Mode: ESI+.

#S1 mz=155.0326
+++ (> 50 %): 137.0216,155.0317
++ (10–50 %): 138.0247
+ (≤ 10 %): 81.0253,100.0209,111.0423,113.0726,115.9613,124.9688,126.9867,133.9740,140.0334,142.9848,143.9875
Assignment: Assigned ions: 137.0216 C7H5O3+, 111.0423 C6H7O2+. Ion C7H7O4+, likely [M+H]+ of C7H6O4; structure open. Class: Benzene and substituted derivatives. (p = 0.95). Elutes at 1.1 min.
Chance of each structure for C7H6O4 [M+H]+: 0.22 2,6-Dihydroxybenzoic acid, O=C(O)c1c(O)cccc1O; 0.08 2,5-dihydroxybenzoic acid, O=C(O)c1cc(O)ccc1O; 0.07 2,3-Dihydroxybenzoic acid, O=C(O)c1cccc(O)c1O; 0.06 2,4-Dihydroxybenzoic acid, O=C(O)c1ccc(O)cc1O; 0.57 something else

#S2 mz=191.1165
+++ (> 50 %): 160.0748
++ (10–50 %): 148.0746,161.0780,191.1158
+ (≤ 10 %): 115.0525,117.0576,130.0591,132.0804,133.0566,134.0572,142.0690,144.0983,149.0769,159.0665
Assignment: Main product ions: 160.0748 C10H10NO+, 148.0746 C9H10NO+, 132.0804 C9H10N+. The ion is C11H15N2O+. (p = 1.00). Elutes at 0.8 min.

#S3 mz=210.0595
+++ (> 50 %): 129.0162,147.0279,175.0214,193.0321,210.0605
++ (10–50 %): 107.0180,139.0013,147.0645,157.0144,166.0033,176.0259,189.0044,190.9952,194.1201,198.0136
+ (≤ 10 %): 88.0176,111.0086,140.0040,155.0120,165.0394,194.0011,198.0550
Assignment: Assigned ions: 175.0214 C6H7O6+, 129.0162 C5H5O4+. The ion is C6H12NO7+. (p = 1.00). Elutes at 0.4 min.

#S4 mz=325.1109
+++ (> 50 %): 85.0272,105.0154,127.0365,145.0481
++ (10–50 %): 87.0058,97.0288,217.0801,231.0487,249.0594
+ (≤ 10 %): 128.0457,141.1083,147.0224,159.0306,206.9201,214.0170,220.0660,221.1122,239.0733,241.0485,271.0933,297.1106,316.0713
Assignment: The ion is C12H21O10+. (p = 1.00). Elutes at 1.1 min.

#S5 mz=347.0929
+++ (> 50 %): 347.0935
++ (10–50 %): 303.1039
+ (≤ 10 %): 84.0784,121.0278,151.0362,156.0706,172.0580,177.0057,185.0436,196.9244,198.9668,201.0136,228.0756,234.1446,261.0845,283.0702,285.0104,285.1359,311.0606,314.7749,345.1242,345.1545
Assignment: Ion C12H20NaO10+, likely [M+Na]+ of C12H20O10; structure open. This ion alone may not settle the call. (p = 0.92). Elutes at 1.1 min.

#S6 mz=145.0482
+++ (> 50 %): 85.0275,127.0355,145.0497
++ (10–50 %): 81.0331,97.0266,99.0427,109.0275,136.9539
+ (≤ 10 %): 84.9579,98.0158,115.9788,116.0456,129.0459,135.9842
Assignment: Assigned ions: 109.0275 C6H5O2+, 99.0427 C5H7O2+, 97.0266 C5H5O2+, 85.0275 C4H5O2+, 81.0331 C5H5O+. The ion is C6H9O4+. (p = 1.00). Elutes at 0.6 min.

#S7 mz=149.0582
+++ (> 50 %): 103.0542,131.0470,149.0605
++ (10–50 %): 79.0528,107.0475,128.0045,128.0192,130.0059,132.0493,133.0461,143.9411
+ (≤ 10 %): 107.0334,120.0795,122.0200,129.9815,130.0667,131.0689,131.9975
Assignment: Ion C9H9O2+, likely [M+H]+ of C9H8O2; structure open. (p = 0.96). Elutes at 0.8 min.
Chance of each structure for C9H8O2 [M+H]+: 0.19 Cinnamic acid, O=C(O)C=Cc1ccccc1; 0.81 something else

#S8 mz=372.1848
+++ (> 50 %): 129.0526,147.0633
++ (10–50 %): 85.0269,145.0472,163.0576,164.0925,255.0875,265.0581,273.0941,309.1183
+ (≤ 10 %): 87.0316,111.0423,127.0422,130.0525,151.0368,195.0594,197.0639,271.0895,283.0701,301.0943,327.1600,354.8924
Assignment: Main product ions: 147.0633 C6H11O4+, 129.0526 C6H9O3+, 85.0269 C4H5O2+. Ion C14H30NO10+, likely [M+NH4]+ of C14H26O10; structure open. Class: Organooxygen compounds. (p = 0.94). Elutes at 1.0 min.
Chance of each structure for C14H26O10 [M+NH4]+: 0.13 Ethyl rutinoside, CCOC1OC(COC2OC(C)C(O)C(O)C2O)C(O)C(O)C1O; 0.06 CCOC1OC(CO)C(O)C(O)C1OC1OC(C)C(O)C(O)C1O (in silico); 0.81 something else

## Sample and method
Species: Citrus sinensis
Instrument: maXis 4G
Preparation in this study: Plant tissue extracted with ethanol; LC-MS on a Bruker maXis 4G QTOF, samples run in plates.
Sample metadata: strain: Temple; genotype: rootstock: Cleopatra Mandarin; material: Roots; hlb disease rating: 3.5
Title: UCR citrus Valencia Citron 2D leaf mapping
